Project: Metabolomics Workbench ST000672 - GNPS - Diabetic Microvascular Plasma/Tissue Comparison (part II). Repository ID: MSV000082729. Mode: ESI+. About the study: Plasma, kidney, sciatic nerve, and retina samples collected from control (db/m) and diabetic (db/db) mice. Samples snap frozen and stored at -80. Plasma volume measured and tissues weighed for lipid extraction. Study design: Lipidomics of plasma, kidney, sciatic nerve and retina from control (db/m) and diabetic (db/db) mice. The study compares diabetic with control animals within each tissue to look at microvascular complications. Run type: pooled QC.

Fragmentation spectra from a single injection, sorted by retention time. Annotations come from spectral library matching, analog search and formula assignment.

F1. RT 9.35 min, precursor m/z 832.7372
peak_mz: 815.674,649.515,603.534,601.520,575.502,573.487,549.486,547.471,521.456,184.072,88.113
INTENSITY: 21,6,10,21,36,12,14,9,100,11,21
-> The ion is C52H98NO6+. Likely class: Glycerolipids. Estimated probability 0.97.
Peak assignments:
184.072 = C9H12O4+•
521.456 = C33H61O4+
547.471 = C35H63O4+
549.486 = C35H65O4+
573.487 = C37H65O4+
575.502 = C37H67O4+
601.520 = C39H69O4+
603.534 = C39H71O4+

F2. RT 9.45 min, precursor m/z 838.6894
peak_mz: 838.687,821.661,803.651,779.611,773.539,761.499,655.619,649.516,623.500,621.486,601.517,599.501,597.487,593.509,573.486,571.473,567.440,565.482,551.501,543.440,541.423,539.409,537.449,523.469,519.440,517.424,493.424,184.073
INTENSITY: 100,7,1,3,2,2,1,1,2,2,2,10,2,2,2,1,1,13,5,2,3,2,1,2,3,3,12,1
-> Lipid: TG 50:7 (C53H88O6, [M+NH4]+).
Peak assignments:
493.424 = C31H57O4+
517.424 = C33H57O4+
519.440 = C33H59O4+
537.449 = C33H61O5+
539.409 = C35H55O4+
541.423 = C35H57O4+
543.440 = C35H59O4+
551.501 = C35H67O4+
565.482 = C35H65O5+
567.440 = C37H59O4+
571.473 = C37H63O4+
573.486 = C37H65O4+
597.487 = C39H65O4+
599.501 = C39H67O4+
601.517 = C39H69O4+
621.486 = C41H65O4+
655.619 = C48H79+ loss of C5H13NO6
803.651 = C53H87O5+ loss of H2O + NH3
821.661 = C53H89O6+ loss of NH3
838.687 = C53H92NO6+ precursor

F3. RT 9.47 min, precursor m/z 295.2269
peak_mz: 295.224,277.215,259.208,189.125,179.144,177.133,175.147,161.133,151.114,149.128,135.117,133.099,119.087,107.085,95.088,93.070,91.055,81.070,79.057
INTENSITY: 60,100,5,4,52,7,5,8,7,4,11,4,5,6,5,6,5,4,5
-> Level 3: C18H30O3 | [M+H]+ | FA 18:3;O or isomer. Only the carbons, unsaturation and extra oxygens of the chain are known. Belongs to fatty acid.
Peak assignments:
81.070 = C6H9+
91.055 = C7H7+
93.070 = C7H9+
107.085 = C8H11+ loss of C10H20O3
135.117 = C10H15+ loss of C8H16O3
161.133 = C12H17+ loss of C6H14O3
179.144 = C12H19O+ loss of C6H12O2
277.215 = C18H29O2+ loss of H2O

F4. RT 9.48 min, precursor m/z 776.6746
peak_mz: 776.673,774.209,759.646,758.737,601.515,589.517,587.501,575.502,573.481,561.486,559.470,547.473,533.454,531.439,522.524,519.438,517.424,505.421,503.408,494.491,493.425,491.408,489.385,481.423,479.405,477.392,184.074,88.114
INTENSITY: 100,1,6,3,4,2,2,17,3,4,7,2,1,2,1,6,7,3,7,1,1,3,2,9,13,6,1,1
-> Lipid: TG 45:3 (C48H86O6, [M+NH4]+).
Peak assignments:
477.392 = C30H53O4+
491.408 = C31H55O4+
493.425 = C31H57O4+
494.491 = C32H64NO2+
503.408 = C32H55O4+
517.424 = C33H57O4+
519.438 = C33H59O4+
522.524 = C34H68NO2+
531.439 = C34H59O4+
533.454 = C34H61O4+
547.473 = C35H63O4+
559.470 = C36H63O4+
561.486 = C36H65O4+
575.502 = C37H67O4+
587.501 = C38H67O4+ loss of C10H23NO2
589.517 = C38H69O4+ loss of C10H21NO2
776.673 = C48H90NO6+ precursor

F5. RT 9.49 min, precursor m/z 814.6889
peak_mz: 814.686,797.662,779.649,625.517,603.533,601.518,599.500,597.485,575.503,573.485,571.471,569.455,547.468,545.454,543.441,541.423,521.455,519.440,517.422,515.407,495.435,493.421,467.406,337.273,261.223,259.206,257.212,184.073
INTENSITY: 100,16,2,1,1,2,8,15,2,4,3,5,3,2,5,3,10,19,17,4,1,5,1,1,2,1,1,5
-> Level 3: TG 48:5 | C51H88O6 | [M+NH4]+.
Peak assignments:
257.212 = C15H29O3+
259.206 = C18H27O+
261.223 = C18H29O+
337.273 = C21H37O3+
515.407 = C33H55O4+
519.440 = C33H59O4+
521.455 = C33H61O4+
541.423 = C35H57O4+
543.441 = C35H59O4+
569.455 = C37H61O4+
571.471 = C37H63O4+
573.485 = C37H65O4+
575.503 = C37H67O4+
597.485 = C39H65O4+
601.518 = C39H69O4+
603.533 = C39H71O4+
625.517 = C41H69O4+ loss of C10H23NO2
797.662 = C51H89O6+ loss of NH3
814.686 = C51H92NO6+ precursor

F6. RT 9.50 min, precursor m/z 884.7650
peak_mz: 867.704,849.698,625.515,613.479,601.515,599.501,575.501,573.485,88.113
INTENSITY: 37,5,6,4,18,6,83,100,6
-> Level 3: TG 53:5 | C56H98O6 | [M+NH4]+.
Peak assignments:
88.113 = C5H14N+
573.485 = C37H65O4+
575.501 = C37H67O4+
599.501 = C39H67O4+

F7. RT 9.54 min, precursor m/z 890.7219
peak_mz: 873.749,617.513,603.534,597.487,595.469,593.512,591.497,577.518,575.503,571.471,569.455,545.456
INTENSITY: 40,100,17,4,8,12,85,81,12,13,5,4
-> Tentative composition C57H96NO6+.
Peak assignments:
545.456 = C35H61O4+
569.455 = C37H61O4+
571.471 = C37H63O4+
575.503 = C37H67O4+
577.518 = C37H69O4+
591.497 = C37H67O5+
593.512 = C37H69O5+
597.487 = C39H65O4+
603.534 = C39H71O4+
617.513 = C39H69O5+

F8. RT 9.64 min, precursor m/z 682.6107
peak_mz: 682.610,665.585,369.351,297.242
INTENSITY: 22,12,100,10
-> Lipid CE 18:2;O (C45H76O3, [M+NH4]+); chains and positions are not fixed. Estimated probability 0.99.
Peak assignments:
297.242 = C18H33O3+
369.351 = C27H45+
665.585 = C45H77O3+ loss of NH3
682.610 = C45H80NO3+ precursor

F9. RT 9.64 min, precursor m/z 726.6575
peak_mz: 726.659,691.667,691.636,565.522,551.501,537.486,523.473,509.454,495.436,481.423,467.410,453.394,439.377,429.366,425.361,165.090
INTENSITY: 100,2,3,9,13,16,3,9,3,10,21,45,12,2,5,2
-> Level 3: TG 41:0 | C44H84O6 | [M+NH4]+.
Peak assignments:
165.090 = C10H13O2+
425.361 = C26H49O4+
439.377 = C27H51O4+
453.394 = C28H53O4+
467.410 = C29H55O4+
481.423 = C30H57O4+
509.454 = C32H61O4+
523.473 = C33H63O4+
537.486 = C34H65O4+ loss of C10H23NO2
551.501 = C35H67O4+ loss of C9H21NO2
565.522 = C36H69O4+ loss of C8H19NO2
726.659 = C44H88NO6+ precursor

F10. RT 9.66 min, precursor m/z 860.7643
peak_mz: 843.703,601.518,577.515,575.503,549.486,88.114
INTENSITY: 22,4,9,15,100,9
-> C54H102NO6+; most likely C54H98O6 as [M+NH4]+. No structure assigned. Likely class: Glycerolipids. Estimated probability 0.95.
Peak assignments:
549.486 = C35H65O4+
575.503 = C37H67O4+
601.518 = C39H69O4+

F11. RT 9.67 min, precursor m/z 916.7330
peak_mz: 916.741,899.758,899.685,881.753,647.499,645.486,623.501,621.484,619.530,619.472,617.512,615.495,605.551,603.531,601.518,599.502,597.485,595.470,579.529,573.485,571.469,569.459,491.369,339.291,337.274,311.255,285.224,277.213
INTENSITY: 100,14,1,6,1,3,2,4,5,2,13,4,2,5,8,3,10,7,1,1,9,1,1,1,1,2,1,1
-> triacylglycerol; TG 56:10; C59H94O6; [M+NH4]+. Only the total of carbons and double bonds is known.
Peak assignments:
337.274 = C21H37O3+
339.291 = C21H39O3+
491.369 = C37H47+
569.459 = C37H61O4+
571.469 = C37H63O4+
573.485 = C37H65O4+
595.470 = C39H63O4+
597.485 = C39H65O4+
599.502 = C39H67O4+
601.518 = C39H69O4+
605.551 = C39H73O4+
615.495 = C39H67O5+
617.512 = C39H69O5+
619.472 = C41H63O4+
619.530 = C39H71O5+
623.501 = C41H67O4+
645.486 = C43H65O4+
916.741 = C59H98NO6+ precursor

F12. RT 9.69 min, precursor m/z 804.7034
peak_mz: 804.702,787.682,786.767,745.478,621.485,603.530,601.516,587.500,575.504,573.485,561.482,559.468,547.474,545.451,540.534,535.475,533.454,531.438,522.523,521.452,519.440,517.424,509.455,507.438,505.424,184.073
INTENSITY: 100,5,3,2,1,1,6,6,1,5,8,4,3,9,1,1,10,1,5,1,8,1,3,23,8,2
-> Formula only (level 4): ion C50H94NO6+; adduct uncertain.
Peak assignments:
505.424 = C32H57O4+
509.455 = C32H61O4+
517.424 = C33H57O4+
519.440 = C33H59O4+
522.523 = C34H68NO2+
533.454 = C34H61O4+
535.475 = C34H63O4+
540.534 = C34H70NO3+
547.474 = C35H63O4+
573.485 = C37H65O4+
575.504 = C37H67O4+
787.682 = C50H91O6+ loss of NH3
804.702 = C50H94NO6+ precursor

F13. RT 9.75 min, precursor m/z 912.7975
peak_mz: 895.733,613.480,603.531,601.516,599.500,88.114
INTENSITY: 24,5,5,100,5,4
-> C58H106NO6+; most likely C58H102O6 as [M+NH4]+. No structure assigned. Likely class: Glycerolipids. Estimated probability 0.98.
Peak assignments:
601.516 = C39H69O4+
613.480 = C39H65O5+

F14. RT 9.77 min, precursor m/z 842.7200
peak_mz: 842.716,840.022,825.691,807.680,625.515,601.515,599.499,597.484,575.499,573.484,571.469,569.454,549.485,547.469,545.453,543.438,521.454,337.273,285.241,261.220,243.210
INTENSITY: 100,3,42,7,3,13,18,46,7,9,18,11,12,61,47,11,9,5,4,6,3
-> The ion is best explained as C53H96NO6+.
Peak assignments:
243.210 = C18H27+
261.220 = C18H29O+
285.241 = C17H33O3+
337.273 = C21H37O3+
549.485 = C35H65O4+
842.716 = C53H96NO6+ precursor

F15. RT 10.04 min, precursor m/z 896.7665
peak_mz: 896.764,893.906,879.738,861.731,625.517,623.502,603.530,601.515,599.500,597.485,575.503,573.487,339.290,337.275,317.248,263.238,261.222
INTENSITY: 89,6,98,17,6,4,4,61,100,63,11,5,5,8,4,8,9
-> Precursor ion composition C57H102NO6+; no structure assigned.
Peak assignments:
261.222 = C18H29O+
263.238 = C18H31O+
317.248 = C21H33O2+
337.275 = C21H37O3+
339.290 = C21H39O3+
573.487 = C37H65O4+
575.503 = C37H67O4+
623.502 = C41H67O4+
625.517 = C41H69O4+
861.731 = C57H97O5+ loss of H2O + NH3
896.764 = C57H102NO6+ precursor

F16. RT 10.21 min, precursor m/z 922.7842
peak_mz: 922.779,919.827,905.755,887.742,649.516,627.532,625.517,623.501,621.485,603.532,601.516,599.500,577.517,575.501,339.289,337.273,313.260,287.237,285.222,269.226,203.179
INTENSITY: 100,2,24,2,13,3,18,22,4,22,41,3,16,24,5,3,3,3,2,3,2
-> [M+NH4]+ of TG 56:7, C59H100O6 (rule-based lipid annotation).
Peak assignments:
203.179 = C15H23+
269.226 = C20H29+
285.222 = C20H29O+
287.237 = C20H31O+
337.273 = C21H37O3+
339.289 = C21H39O3+
575.501 = C37H67O4+
577.517 = C37H69O4+
601.516 = C39H69O4+
603.532 = C39H71O4+
621.485 = C41H65O4+
623.501 = C41H67O4+
625.517 = C41H69O4+
627.532 = C41H71O4+
649.516 = C43H69O4+
922.779 = C59H104NO6+ precursor

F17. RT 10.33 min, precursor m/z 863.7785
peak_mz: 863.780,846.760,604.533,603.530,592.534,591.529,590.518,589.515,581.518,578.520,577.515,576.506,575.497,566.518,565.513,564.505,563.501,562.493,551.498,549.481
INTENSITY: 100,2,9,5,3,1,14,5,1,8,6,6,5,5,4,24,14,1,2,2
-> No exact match. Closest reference: TG 49:2 ([M+NH4]+ 834.7545), shifted by +29.0265 (+CH3N). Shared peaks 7, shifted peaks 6. Ion C53H103N2O6+, neutral C53H99NO6. The formula is firmer than the structure.
Peak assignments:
563.501 = C31H67N2O6+
575.497 = C32H67N2O6+
577.515 = C32H69N2O6+
589.515 = C33H69N2O6+
590.518 = C37H68NO4+
603.530 = C34H71N2O6+
846.760 = C53H100NO6+ loss of NH3
863.780 = C53H103N2O6+ precursor

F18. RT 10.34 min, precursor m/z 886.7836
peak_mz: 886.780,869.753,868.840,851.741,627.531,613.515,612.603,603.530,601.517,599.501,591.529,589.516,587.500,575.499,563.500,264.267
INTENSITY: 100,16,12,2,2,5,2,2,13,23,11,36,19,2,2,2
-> The ion is best explained as C56H104NO6+.
Peak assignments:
599.501 = C39H67O4+
601.517 = C39H69O4+
886.780 = C56H104NO6+ precursor

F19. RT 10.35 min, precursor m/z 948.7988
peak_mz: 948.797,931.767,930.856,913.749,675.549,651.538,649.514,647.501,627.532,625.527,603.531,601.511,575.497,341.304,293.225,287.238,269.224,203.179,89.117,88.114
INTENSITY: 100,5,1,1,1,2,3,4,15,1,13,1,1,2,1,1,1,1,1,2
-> The ion is C61H106NO6+. Likely class: Glycerolipids. Estimated probability 1.00.
Peak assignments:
203.179 = C15H23+
287.238 = C20H31O+
341.304 = C21H41O3+
627.532 = C41H71O4+
647.501 = C43H67O4+
651.538 = C43H71O4+
948.797 = C61H106NO6+ precursor

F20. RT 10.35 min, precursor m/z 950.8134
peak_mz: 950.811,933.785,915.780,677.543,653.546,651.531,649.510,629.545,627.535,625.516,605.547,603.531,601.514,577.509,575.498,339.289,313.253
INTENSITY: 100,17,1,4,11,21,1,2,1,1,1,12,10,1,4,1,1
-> The ion is best explained as C61H108NO6+.
Peak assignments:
313.253 = C22H33O+
339.289 = C21H39O3+
625.516 = C41H69O4+
627.535 = C41H71O4+
915.780 = C61H103O5+ loss of H2O + NH3
950.811 = C61H108NO6+ precursor
